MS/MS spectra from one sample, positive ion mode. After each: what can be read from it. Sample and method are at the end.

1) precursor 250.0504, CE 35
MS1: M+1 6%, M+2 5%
abundant: [160.967 [C3H6KO3S+], 250.052 [precursor]]
less abundant: [114.988, 203.852]
ID: The ion is C7H17KNO4S+. Another ion of the same compound would help confirm this. Estimated probability 0.96. Observed at 5.8 min.

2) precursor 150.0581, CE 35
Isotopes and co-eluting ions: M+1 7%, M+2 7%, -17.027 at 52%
abundant: [104.053 [C4H10NS+], 133.032 [C5H9O2S+]]
less abundant: [56.050 [C3H6N+], 61.011 [C2H5S+], 102.055 [C4H8NO2+], 150.058 [precursor]]
low abundance: [74.025 [C2H4NO2+], 74.061 [C3H8NO+], 87.027 [C4H7S+], 133.860]
ID: Neutral formula C5H11NO2S ([M+H]+); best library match Methionine, SMILES CSCCC(N)C(=O)O. Class: Organic acids and derivatives / Carboxylic acids and derivatives. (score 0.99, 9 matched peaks). Observed at 4.7 min.

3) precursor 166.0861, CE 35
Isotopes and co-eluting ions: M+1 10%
abundant: [120.081 [C8H10N+]]
low abundance: [103.055 [C8H7+], 107.050 [C7H7O+], 131.049 [C9H7O+], 166.086 [precursor]]
ID: Neutral formula C9H11NO2 ([M+H]+); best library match Phenylalanine, SMILES NC(Cc1ccccc1)C(=O)O. Belongs to Organic acids and derivatives / Carboxylic acids and derivatives. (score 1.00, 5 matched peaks). Observed at 3.9 min.

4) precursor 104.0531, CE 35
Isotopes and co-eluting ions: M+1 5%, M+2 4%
abundant: [61.011 [C2H5S+]]
less abundant: [56.050 [C3H6N+]]
ID: The ion is C4H10NS+. May be an in-source fragment. Estimated probability 1.00. Observed at 5.1 min.

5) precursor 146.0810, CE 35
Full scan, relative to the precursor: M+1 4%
abundant: [88.040 [C3H6NO2+], 100.076 [C5H10NO+], 146.081 [precursor]]
less abundant: [82.066 [C5H8N+], 128.071 [C6H10NO2+]]
low abundance: [125.025]
ID: Ion C6H12NO3+, likely [M+H]+ of C6H11NO3; structure open. Likely class: Carboxylic acids and derivatives. Estimated probability 0.89. Observed at 5.5 min.

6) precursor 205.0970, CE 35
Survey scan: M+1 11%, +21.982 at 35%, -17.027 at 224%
abundant: [146.060 [C9H8NO+], 188.071 [C11H10NO2+]]
less abundant: [118.065 [C8H8N+], 144.081 [C10H10N+], 159.092 [C10H11N2+]]
low abundance: [132.081 [C9H10N+], 149.023, 170.060 [C11H8NO+]]
ID: Level 2: Tryptophan | C11H12N2O2 | [M+H]+ | NC(Cc1c[nH]c2ccccc12)C(=O)O Could also be O=C(O)CNCc1c[nH]c2ccccc12. Belongs to Organoheterocyclic compounds / Indoles and derivatives. Observed at 5.0 min.

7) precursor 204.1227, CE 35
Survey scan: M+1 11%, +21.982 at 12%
abundant: [85.029 [C4H5O2+]]
less abundant: [60.082 [C3H10N+], 145.050 [C6H9O4+], 204.123 [precursor]]
low abundance: [144.102]
ID: The ion is C9H18NO4+. Likely class: Carboxylic acids and derivatives. Estimated probability 1.00. Observed at 4.2 min.

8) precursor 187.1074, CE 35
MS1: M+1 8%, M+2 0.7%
abundant: [109.076 [C6H9N2+], 187.108 [precursor]]
less abundant: [95.061 [C5H7N2+], 123.092 [C7H11N2+], 139.087 [C7H11N2O+], 151.087 [C8H11N2O+], 169.097 [C8H13N2O2+]]
low abundance: [61.029, 82.066, 125.071 [C6H9N2O+]]
ID: Ion C8H15N2O3+, likely [M+H]+ of C8H14N2O3; structure open. Likely class: Azoles. Estimated probability 0.92. Observed at 4.5 min.

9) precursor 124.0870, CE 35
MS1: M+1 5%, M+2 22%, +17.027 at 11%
abundant: [124.087 [precursor]]
less abundant: [83.061 [C4H7N2+], 95.061 [C5H7N2+], 107.061 [C6H7N2+]]
low abundance: [96.045, 97.077 [C5H9N2+], 99.013, 101.026, 109.056, 109.063]
ID: The ion is C6H10N3+. Estimated probability 0.99. Observed at 5.6 min.

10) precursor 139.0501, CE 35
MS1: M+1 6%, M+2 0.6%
abundant: [121.040 [C6H5N2O+], 139.050 [precursor]]
less abundant: [95.061 [C5H7N2+]]
low abundance: [93.045 [C5H5N2+], 97.040 [C4H5N2O+]]
ID: [M+H]+ of Urocanic acid (C6H6N2O2); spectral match. O=C(O)C=Cc1c[nH]cn1. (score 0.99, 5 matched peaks). Observed at 5.2 min.

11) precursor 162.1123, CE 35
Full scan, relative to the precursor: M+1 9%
abundant: [162.113 [precursor]]
less abundant: [60.082 [C3H10N+], 103.039 [C4H7O3+]]
low abundance: [58.066, 85.029 [C4H5O2+], 102.092 [C5H12NO+]]
ID: The ion is C7H16NO3+. Estimated probability 1.00. Observed at 6.0 min.

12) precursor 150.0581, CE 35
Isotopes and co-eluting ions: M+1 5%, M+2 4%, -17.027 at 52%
abundant: [104.053 [C4H10NS+], 133.032 [C5H9O2S+]]
less abundant: [56.050 [C3H6N+], 61.011 [C2H5S+], 87.027 [C4H7S+], 102.055 [C4H8NO2+], 150.058 [precursor]]
low abundance: [74.024 [C2H4NO2+], 74.061 [C3H8NO+], 84.045 [C4H6NO+]]
ID: [M+H]+ of Methionine (C5H11NO2S); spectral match. CSCCC(N)C(=O)O. Class: Carboxylic acids and derivatives. Observed at 5.1 min.

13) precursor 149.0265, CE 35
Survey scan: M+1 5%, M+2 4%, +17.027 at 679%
abundant: [149.027 [precursor]]
less abundant: [65.006 [CH5OS+], 121.032 [C4H9O2S+]]
low abundance: [57.034 [C3H5O+], 61.011 [C2H5S+], 62.991 [CH3OS+], 75.027 [C3H7S+], 85.029 [C4H5O2+], 86.037, 88.076]
ID: The ion is C5H9O3S+. Estimated probability 0.95. Observed at 6.3 min.

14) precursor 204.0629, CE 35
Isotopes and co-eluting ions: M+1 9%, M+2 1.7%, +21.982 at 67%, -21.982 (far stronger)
abundant: [59.905, 85.029 [C4H5O2+], 101.017, 116.071 [C5H10NO2+], 138.055 [C7H8NO2+], 152.980, 204.065 [precursor]]
ID: The ion is C9H11NNaO3+. Another ion of the same compound would help confirm this. Estimated probability 0.96. Observed at 6.0 min.

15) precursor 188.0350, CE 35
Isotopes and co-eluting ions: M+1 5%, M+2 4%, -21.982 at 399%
abundant: [124.037 [C4H7NNaO2+], 188.035 [precursor]]
less abundant: [96.006 [C2H3NNaO2+], 143.014 [C4H8NaO2S+]]
low abundance: [79.016 [C3H4NaO+], 97.014, 171.008 [C5H8NaO3S+]]
ID: Best structure, with high confidence: Methionine sulfoxide, C[S+]([O-])CCC(N)C(=O)O (C5H11NO3S, [M+Na]+). Likely class: Carboxylic acids and derivatives. Estimated probability 0.93. Observed at 6.3 min.
Possible structures for C5H11NO3S [M+Na]+ (probability): 93% Methionine sulfoxide, C[S+]([O-])CCC(N)C(=O)O; 7% other

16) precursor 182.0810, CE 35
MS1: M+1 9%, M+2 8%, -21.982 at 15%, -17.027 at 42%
abundant: [123.044 [C7H7O2+], 136.076 [C8H10NO+], 182.085]
less abundant: [119.049 [C8H7O+], 147.044 [C9H7O2+], 165.055 [C9H9O3+]]
low abundance: [91.055 [C7H7+], 95.050 [C6H7O+], 123.011, 127.896]
ID: C9H11NO3, seen as [M+H]+. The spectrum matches Tyrosine, NC(Cc1ccc(O)cc1)C(=O)O (MSI level 2). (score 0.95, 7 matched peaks). Observed at 6.3 min.

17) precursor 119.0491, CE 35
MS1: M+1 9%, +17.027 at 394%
abundant: [91.055 [C7H7+], 119.049 [precursor]]
low abundance: [65.039, 71.069]
ID: The ion is C8H7O+. May be an in-source fragment. Estimated probability 0.95. Observed at 5.9 min.

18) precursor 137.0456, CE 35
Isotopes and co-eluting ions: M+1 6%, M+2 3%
abundant: [137.046 [precursor]]
low abundance: [81.071, 94.041 [C4H4N3+], 95.086, 108.996, 110.035 [C4H4N3O+], 119.035 [C5H3N4+]]
ID: Ion C5H5N4O+, likely [M+H]+ of C5H4N4O; structure open. Likely class: Imidazopyrimidines. Estimated probability 1.00. Observed at 4.8 min.
Possible structures for C5H4N4O [M+H]+ (probability): 34% Hypoxanthine, Oc1ncnc2nc[nH]c12; 7% Allopurinol, Oc1ncnc2n[nH]cc12; 59% other

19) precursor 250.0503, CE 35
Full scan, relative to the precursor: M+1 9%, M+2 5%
abundant: [160.967 [C3H6KO3S+], 250.052 [precursor]]
less abundant: [99.049, 134.050, 166.968]
ID: The ion is C7H17KNO4S+. Another ion of the same compound would help confirm this. Estimated probability 0.96. Observed at 4.8 min.

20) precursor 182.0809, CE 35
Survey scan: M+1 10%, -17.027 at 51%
abundant: [123.044 [C7H7O2+], 136.076 [C8H10NO+]]
less abundant: [91.055 [C7H7+], 119.049 [C8H7O+], 147.044 [C9H7O2+], 165.055 [C9H9O3+], 182.083 [precursor]]
low abundance: [95.061, 109.077]
ID: [M+H]+, C9H11NO3, c1cc(O)ccc1CC(N)C(=O)O, Tyrosine [level 2]. Belongs to Organic acids and derivatives > Carboxylic acids and derivatives. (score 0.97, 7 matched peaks). Observed at 5.7 min.

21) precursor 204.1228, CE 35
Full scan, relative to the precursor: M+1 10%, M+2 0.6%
abundant: [85.029 [C4H5O2+]]
less abundant: [60.082 [C3H10N+], 145.050 [C6H9O4+], 204.123 [precursor]]
low abundance: [144.102]
ID: The ion is C9H18NO4+. Likely class: Carboxylic acids and derivatives. Estimated probability 1.00. Observed at 4.5 min.

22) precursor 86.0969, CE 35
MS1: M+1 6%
abundant: [69.071 [C5H9+], 86.097 [precursor]]
less abundant: [57.058]
low abundance: [53.003, 56.050 [C3H6N+], 58.066 [C3H8N+], 71.074]
ID: The ion is C5H12N+. May be an in-source fragment. Estimated probability 1.00. Observed at 4.6 min.

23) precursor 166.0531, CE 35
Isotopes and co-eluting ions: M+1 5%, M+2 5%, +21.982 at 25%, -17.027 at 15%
abundant: [74.024 [C2H4NO2+]]
less abundant: [75.027, 102.055 [C4H8NO2+], 149.027 [C5H9O3S+], 166.053 [precursor]]
low abundance: [56.050 [C3H6N+], 74.061 [C3H8NO+]]
ID: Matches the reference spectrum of Methionine sulfoxide. Formula C5H11NO3S, ion [M+H]+, structure CS(=O)CCC(N)C(=O)O. Belongs to Carboxylic acids and derivatives. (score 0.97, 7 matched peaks). Observed at 6.2 min.

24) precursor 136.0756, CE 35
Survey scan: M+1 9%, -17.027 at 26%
abundant: [91.055 [C7H7+], 119.049 [C8H7O+], 136.076 [precursor]]
low abundance: [107.050, 109.065, 118.065 [C8H8N+]]
ID: The ion is C8H10NO+. Estimated probability 1.00. Observed at 5.8 min.

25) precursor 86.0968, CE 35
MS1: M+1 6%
abundant: [86.097 [precursor]]
less abundant: [69.071 [C5H9+], 71.074]
low abundance: [52.982, 53.003, 56.050 [C3H6N+], 58.066 [C3H8N+]]
ID: The ion is C5H12N+. Estimated probability 1.00. Observed at 4.2 min.

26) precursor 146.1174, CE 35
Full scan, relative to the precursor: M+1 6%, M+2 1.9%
abundant: [87.045 [C4H7O2+], 146.118 [precursor]]
less abundant: [60.082 [C3H10N+]]
ID: The ion is C7H16NO2+. Estimated probability 0.99. Observed at 6.2 min.
Possible structures for C7H16NO2 [M]+ (probability): 13% Acetylcholine, CC(=O)OCC[N+](C)(C)C; 8% Deoxycarnitine, C[N+](C)(C)CCCC(=O)O; 4% oxapropanium, C[N+](C)(C)CC1COCO1; 3% CCC(=O)OC[N+](C)(C)C (in silico); 72% other

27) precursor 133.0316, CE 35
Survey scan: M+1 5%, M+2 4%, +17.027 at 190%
abundant: [61.011 [C2H5S+], 87.027 [C4H7S+], 133.032 [precursor]]
less abundant: [85.029 [C4H5O2+]]
low abundance: [58.996 [C2H3S+], 75.027, 77.006 [C2H5OS+], 85.011 [C4H5S+], 105.001 [C3H5O2S+], 105.037 [C4H9OS+]]
ID: The ion is C5H9O2S+. Likely class: Lactones. Estimated probability 1.00. Observed at 5.1 min.

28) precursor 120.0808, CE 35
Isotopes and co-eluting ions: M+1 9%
abundant: [120.081 [precursor]]
less abundant: [103.055 [C8H7+]]
low abundance: [91.055 [C7H7+], 93.070 [C7H9+]]
ID: The ion is C8H10N+. Estimated probability 1.00. Observed at 4.0 min.

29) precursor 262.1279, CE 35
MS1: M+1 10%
abundant: [72.081 [C4H10N+], 198.113 [C10H16NO3+], 216.123 [C10H18NO4+], 244.118 [C11H18NO5+]]
less abundant: [84.082 [C5H10N+], 118.087 [C5H12NO2+], 130.087 [C6H12NO2+], 143.058, 161.069, 262.129 [precursor]]
ID: The ion is C11H20NO6+. Likely class: Carboxylic acids and derivatives. Estimated probability 1.00. Observed at 5.2 min.

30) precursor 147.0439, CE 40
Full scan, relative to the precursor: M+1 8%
abundant: [119.049 [C8H7O+]]
less abundant: [91.055 [C7H7+], 147.044 [precursor]]
low abundance: [103.055 [C8H7+]]
ID: The ion is C9H7O2+. Estimated probability 1.00. Observed at 6.0 min.

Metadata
Organism or sample type: Homo sapiens
Mass spectrometer: Thermo Q Exactive Orbitrap
Preparation in this study: Cells rinsed in ice-cold ammonium acetate, extracted with 80% methanol, dried, resuspended in water/acetonitrile; ZIC-pHILIC HILIC column, Q-Exactive, polarity switching, MS1 resolution 70,000.
Sample: time: day 3; treatment: IL-2 and IL-15 stimulation; material: primary NK cells from blood
Title: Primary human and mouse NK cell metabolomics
